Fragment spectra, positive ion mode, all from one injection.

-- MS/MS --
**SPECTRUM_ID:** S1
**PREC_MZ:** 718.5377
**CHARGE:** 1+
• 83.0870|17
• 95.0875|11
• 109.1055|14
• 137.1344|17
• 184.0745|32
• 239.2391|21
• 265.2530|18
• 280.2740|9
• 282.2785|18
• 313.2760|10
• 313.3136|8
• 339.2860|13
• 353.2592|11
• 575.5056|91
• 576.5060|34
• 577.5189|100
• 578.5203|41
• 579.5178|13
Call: Composition C39H77NO8P+; not identified further. Eluted at 8.5 min.
Fragment ions: 265.2530: C18H33O+; 282.2785: C18H36NO+; 575.5056: C37H67O4+; 577.5189: C37H69O4+

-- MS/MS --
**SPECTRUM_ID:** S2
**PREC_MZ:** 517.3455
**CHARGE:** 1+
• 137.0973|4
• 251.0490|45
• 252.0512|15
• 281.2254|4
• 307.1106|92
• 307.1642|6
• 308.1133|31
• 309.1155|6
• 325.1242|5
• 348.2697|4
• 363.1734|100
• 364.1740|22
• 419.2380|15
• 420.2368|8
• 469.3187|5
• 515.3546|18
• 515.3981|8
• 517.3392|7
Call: C31H50O4P+; most likely C31H49O4P as [M+H]+. No structure assigned. Likely class: Organic phosphoric acids and derivatives. Eluted at 10.4 min.
Ranked candidates for C31H49O4P [M+H]+: 0.14 CC(C)OP(=O)(Oc1ccc(C(C)(C)C)cc1C(C)(C)C)Oc1ccc(C(C)(C)C)cc1C(C)(C)C (in silico); 0.06 CCCOP(=O)(Oc1ccc(C(C)(C)C)cc1C(C)(C)C)Oc1ccc(C(C)(C)C)cc1C(C)(C)C (in silico); 0.80 other
Fragment ions: 137.0973: C9H13O+; 307.1106: C16H20O4P+; 363.1734: C20H28O4P+; 419.2380: C24H36O4P+ (C7H14 lost); 517.3392: precursor

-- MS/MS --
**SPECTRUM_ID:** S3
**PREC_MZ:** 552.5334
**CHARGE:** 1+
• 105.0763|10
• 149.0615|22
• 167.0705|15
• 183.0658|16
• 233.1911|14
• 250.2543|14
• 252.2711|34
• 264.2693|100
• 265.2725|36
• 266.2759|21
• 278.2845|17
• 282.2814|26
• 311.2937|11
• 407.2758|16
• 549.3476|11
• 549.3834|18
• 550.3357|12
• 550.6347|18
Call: Lipid: Cer 18:1;O2/17:0 (C35H69NO3, [M+H]+). Eluted at 9.5 min.
Fragment ions: 233.1911: C16H25O+; 250.2543: C17H32N+; 264.2693: C18H34N+; 278.2845: C19H36N+; 282.2814: C18H36NO+; 311.2937: C20H39O2+

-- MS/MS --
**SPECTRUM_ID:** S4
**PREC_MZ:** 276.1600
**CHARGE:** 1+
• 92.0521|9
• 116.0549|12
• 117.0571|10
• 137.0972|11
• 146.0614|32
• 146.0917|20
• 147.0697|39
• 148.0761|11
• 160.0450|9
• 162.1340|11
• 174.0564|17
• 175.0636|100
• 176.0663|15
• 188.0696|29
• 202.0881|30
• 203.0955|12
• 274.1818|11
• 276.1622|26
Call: C16H22NO3+; most likely C16H21NO3 as [M+H]+. No structure assigned. Eluted at 8.5 min.
Ranked candidates for C16H21NO3 [M+H]+: 0.11 3-hydroxy-2-(7-hydroxyheptyl)-1H-quinolin-4-one, OCCCCCCCc1nc2ccccc2c(O)c1O (in silico); 0.89 other
Fragment ions: 137.0972: C9H13O+; 146.0614: C9H8NO+; 174.0564: C10H8NO2+; 188.0696: C11H10NO2+ (C5H12O lost); 276.1622: precursor

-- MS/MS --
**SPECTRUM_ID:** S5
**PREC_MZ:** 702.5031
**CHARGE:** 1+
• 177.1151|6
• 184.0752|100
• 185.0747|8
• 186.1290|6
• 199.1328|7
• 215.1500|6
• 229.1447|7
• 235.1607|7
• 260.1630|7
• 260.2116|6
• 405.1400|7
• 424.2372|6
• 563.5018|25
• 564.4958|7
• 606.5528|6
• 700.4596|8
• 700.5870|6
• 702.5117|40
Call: Level 3: PC 30:2 | C38H72NO8P | [M+H]+. Eluted at 10.6 min.
Fragment ions: 184.0752: C12H10NO+; 186.1290: C13H16N+; 199.1328: C11H19O3+; 229.1447: C12H21O4+; 260.1630: C16H22NO2+; 563.5018: C36H67O4+; 564.4958: C35H66NO4+; 702.5117: precursor

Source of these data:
Source given for the study: Homo sapiens
Acquired on: maXis
Study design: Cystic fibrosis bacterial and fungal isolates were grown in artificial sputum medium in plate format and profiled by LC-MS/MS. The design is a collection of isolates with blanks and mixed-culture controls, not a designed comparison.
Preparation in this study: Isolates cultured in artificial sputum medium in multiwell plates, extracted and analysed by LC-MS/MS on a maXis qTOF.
Medium: artificial sputum medium
Material: culture
Project: CF Strains ASM Media
